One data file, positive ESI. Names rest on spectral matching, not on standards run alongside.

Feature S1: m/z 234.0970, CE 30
56.0494 | 3; 60.0444 | 31 C2H6NO+; 70.0287 | 11 C3H4NO+; 74.0237 | 4; 74.0601 | 25 C3H8NO+; 84.0444 | 6 C4H6NO+; 88.0393 | 7 C3H6NO2+; 90.0552 | 3; 102.0550 | 17 C4H8NO2+; 103.0585 | 3
106.0498 | 4 C3H8NO3+; 118.0862 | 100 C5H12NO2+; 120.0655 | 28 C4H10NO3+; 126.0551 | 2; 130.0497 | 14 C5H8NO3+; 134.0449 | 3; 144.0655 | 22 C6H10NO3+ (C3H6O3 lost); 148.0604 | 43 C5H10NO4+ (C4H6O2 lost); 154.0500 | 3; 170.0450 | 3
171.0752 | 7; 189.0871 | 10; 193.9303 | 4; 200.0554 | 7 C8H10NO5+ (CH6O lost); 203.0530 | 4; 217.0841 | 20; 218.1021 | 3
Assignment: Composition C9H16NO6+; not identified further. Class: Carboxylic acids and derivatives. Estimated probability 0.97. Elutes at 39 s.

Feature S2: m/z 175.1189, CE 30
60.0556 | 50; 70.0651 | 48 C4H8N+; 72.0808 | 5 C4H10N+; 84.0807 | 2; 112.0757 | 54; 114.1023 | 2 C5H12N3+ (CH3NO2 lost); 115.0867 | 2 C5H11N2O+ (CH4N2O lost); 116.0706 | 55 C5H10NO2+ (CH5N3 lost); 129.1022 | 3; 130.0863 | 19
130.0978 | 19 C5H12N3O+ (CH3NO lost); 157.1086 | 4 C6H13N4O+ (H2O lost); 158.0806 | 5; 158.0929 | 18 C6H12N3O2+ (NH3 lost); 175.1192 | 100 C6H15N4O2+ precursor
Assignment: C6H14N4O2, [M+H]+: Arginine or an isomer (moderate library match). O=C(O)C(N)CCCNC(=N)N. Belongs to Carboxylic acids and derivatives. Elutes at 41 s.

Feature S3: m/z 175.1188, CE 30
50.9609 | 1; 60.0556 | 48; 70.0651 | 43 C4H8N+; 72.0806 | 5 C4H10N+; 80.0870 | 1; 84.0807 | 1; 112.0771 | 1; 112.0863 | 5 C5H10N3+ (CH5NO2 lost); 113.0701 | 2 C5H9N2O+ (CH6N2O lost); 114.1025 | 1 C5H12N3+ (CH3NO2 lost)
115.0865 | 3 C5H11N2O+ (CH4N2O lost); 116.0705 | 51 C5H10NO2+ (*CCCC(N)C(=O)O); 130.0974 | 20 C5H12N3O+ (CH3NO lost); 143.9136 | 1; 157.1085 | 2 C6H13N4O+ (H2O lost); 158.0924 | 18 C6H12N3O2+ (NH3 lost); 159.0765 | 4; 175.1189 | 100 C6H15N4O2+ precursor
Assignment: [M+H]+ of Arginine (C6H14N4O2); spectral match. N=C(N)NCCCC(N)C(=O)O Isomers are not excluded. (Carboxylic acids and derivatives). Elutes at 37 s.

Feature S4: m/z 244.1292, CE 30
70.0289 | 3; 70.0651 | 100 C4H8N+; 72.0808 | 9 C4H10N+; 84.0443 | 10 C4H6NO+; 84.0807 | 16 C5H10N+; 86.0964 | 23 C5H12N+; 87.0996 | 5; 97.0284 | 3; 112.0504 | 12 C4H6N3O+; 116.0706 | 6 C5H10NO2+
127.0865 | 51 C6H11N2O+; 129.1021 | 11 C6H13N2O+; 130.0860 | 4; 133.0604 | 3; 141.1021 | 7 C7H13N2O+; 143.0585 | 3; 147.0763 | 11 C5H11N2O3+ (C5H7NO lost); 147.1127 | 6 C6H15N2O2+ (C4H3NO2 lost); 155.0815 | 22 C7H11N2O2+ (C3H7NO2 lost); 169.0969 | 4
185.0914 | 3; 187.1075 | 19 C8H15N2O3+ (C2H3NO lost); 198.1128 | 6; 209.0558 | 10; 226.1193 | 6 C10H16N3O3+ (H2O lost); 227.0686 | 4; 227.1013 | 7; 244.1283 | 11 C10H18N3O4+ precursor
Assignment: Composition C10H18N3O4+; not identified further. Estimated probability 1.00. Elutes at 43 s.

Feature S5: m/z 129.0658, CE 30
83.0603 | 65 C4H7N2+ (CH2O2 lost); 84.0443 | 100 C4H6NO+ (CH3NO lost); 129.0658 | 72 C5H9N2O2+ precursor
Assignment: Composition C5H9N2O2+; not identified further. Class: Carboxylic acids and derivatives. Estimated probability 1.00. Elutes at 39 s.

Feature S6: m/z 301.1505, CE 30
70.0651 | 56 C4H8N+; 72.0807 | 4; 84.0443 | 3; 84.0807 | 8 C5H10N+; 86.0963 | 5 C5H12N+; 101.0711 | 5 C4H9N2O+; 102.0548 | 2; 115.0867 | 4 C5H11N2O+; 127.0865 | 100 C6H11N2O+; 128.0704 | 3
129.0658 | 2; 129.1023 | 8 C6H13N2O+; 141.1020 | 3; 147.0766 | 6 C5H11N2O3+; 155.0814 | 89 C7H11N2O2+; 169.0608 | 2; 169.0967 | 7 C8H13N2O2+; 173.0920 | 8 C7H13N2O3+; 180.9743 | 2; 186.1236 | 4
187.1069 | 8 C8H15N2O3+; 198.1237 | 5 C9H16N3O2+; 226.1187 | 15 C10H16N3O3+ (C2H5NO2 lost); 244.1298 | 18 C10H18N3O4+ (C2H3NO lost); 244.1647 | 3; 283.1406 | 4; 284.1247 | 3; 301.1490 | 7 C12H21N4O5+ precursor
Assignment: Likely formula C12H20N4O5 ([M+H]+, ion C12H21N4O5+). Class: Polypeptides. Estimated probability 0.99. Elutes at 43 s.
Chance of each structure for C12H20N4O5 [M+H]+: Gly-Pro-Gln, NCC(=O)N1CCCC1C(=O)NC(CCC(N)=O)C(=O)O (0.30); other (0.70)

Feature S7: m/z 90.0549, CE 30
44.0495 | 100 C2H6N+ (CH2O2 lost); 77.9988 | 3; 87.0038 | 2; 90.0549 | 47 C3H8NO2+ precursor
Assignment: Likely formula C3H7NO2 ([M+H]+, ion C3H8NO2+). Class: Carboxylic acids and derivatives. Estimated probability 1.00. Elutes at 40 s.
Chance of each structure for C3H7NO2 [M+H]+: Alanine, CC(N)C(=O)O (0.14); Sarcosine, CNCC(=O)O (0.12); other (0.74)

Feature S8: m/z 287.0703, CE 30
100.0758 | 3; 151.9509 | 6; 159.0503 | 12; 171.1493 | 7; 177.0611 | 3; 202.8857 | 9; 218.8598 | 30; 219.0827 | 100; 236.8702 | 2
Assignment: Unassigned. Elutes at 36 s.

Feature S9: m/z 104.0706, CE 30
44.0495 | 100 C2H6N+ (C2H4O2 lost); 69.0336 | 3; 86.0600 | 10 C4H8NO+ (H2O lost); 87.0441 | 24 C4H7O2+ (NH3 lost); 104.0706 | 53 C4H10NO2+ precursor
Assignment: Composition C4H10NO2+; not identified further. Estimated probability 1.00. Elutes at 42 s.

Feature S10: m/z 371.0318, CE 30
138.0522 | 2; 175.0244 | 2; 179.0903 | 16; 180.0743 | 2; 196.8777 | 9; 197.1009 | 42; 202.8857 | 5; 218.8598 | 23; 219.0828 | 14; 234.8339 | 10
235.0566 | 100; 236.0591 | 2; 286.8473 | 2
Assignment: Unassigned. Elutes at 35 s.

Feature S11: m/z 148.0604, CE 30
70.0650 | 2; 84.0443 | 100 C4H6NO+ (CH2O2 + H2O lost); 84.0807 | 5; 85.0648 | 3; 85.0841 | 3; 88.0393 | 2; 102.0549 | 54 C4H8NO2+ (CH2O2 lost); 102.0913 | 4; 130.0498 | 56 C5H8NO3+ (H2O lost); 130.0973 | 4
131.0902 | 3; 148.0604 | 22 C5H10NO4+ precursor
Assignment: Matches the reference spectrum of glutamic acid. Formula C5H9NO4, ion [M+H]+, structure NC(CCC(=O)O)C(=O)O. Belongs to Organic acids and derivatives > Carboxylic acids and derivatives. Elutes at 41 s.

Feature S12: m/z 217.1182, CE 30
60.0444 | 2; 70.0652 | 13 C4H8N+; 71.0684 | 7; 72.0807 | 14 C4H10N+; 84.0443 | 8 C4H6NO+; 84.0808 | 16 C5H10N+; 86.0963 | 3; 90.0549 | 54 C3H8NO2+; 101.0709 | 98 C4H9N2O+; 116.0705 | 3
129.0658 | 83 C5H9N2O2+ (C4H8O2 lost); 129.1020 | 13 C6H13N2O+ (C3H4O3 lost); 130.0499 | 8 C5H8NO3+ (C4H9NO lost); 130.0863 | 5 C6H12NO2+ (C3H5NO2 lost); 147.0763 | 100 C5H11N2O3+ (C4H6O lost); 147.1122 | 8 C6H15N2O2+ (C3H2O2 lost); 148.0601 | 2; 154.0866 | 2; 155.0809 | 4; 156.0654 | 5 C7H10NO3+ (C2H7NO lost)
159.0845 | 3; 161.0921 | 7 C6H13N2O3+ (C3H4O lost); 173.0920 | 5 C7H13N2O3+ (C2H4O lost); 175.1190 | 3; 202.0715 | 4
Assignment: Likely formula C9H16N2O4 ([M+H]+, ion C9H17N2O4+). Class: Carboxylic acids and derivatives. Estimated probability 0.98. Elutes at 42 s.

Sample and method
Sample origin: Lacticaseibacillus casei
Mass spectrometer: Thermo Orbitrap Exploris 120
Time: 2 hours
Dose: 1.5 mM
Medium: MRS
Method: positive ion mode, reversed phase
Treatment: hydrogen peroxide oxidative stress
Genotype: evolved strain
Material: bacterial cells
Study: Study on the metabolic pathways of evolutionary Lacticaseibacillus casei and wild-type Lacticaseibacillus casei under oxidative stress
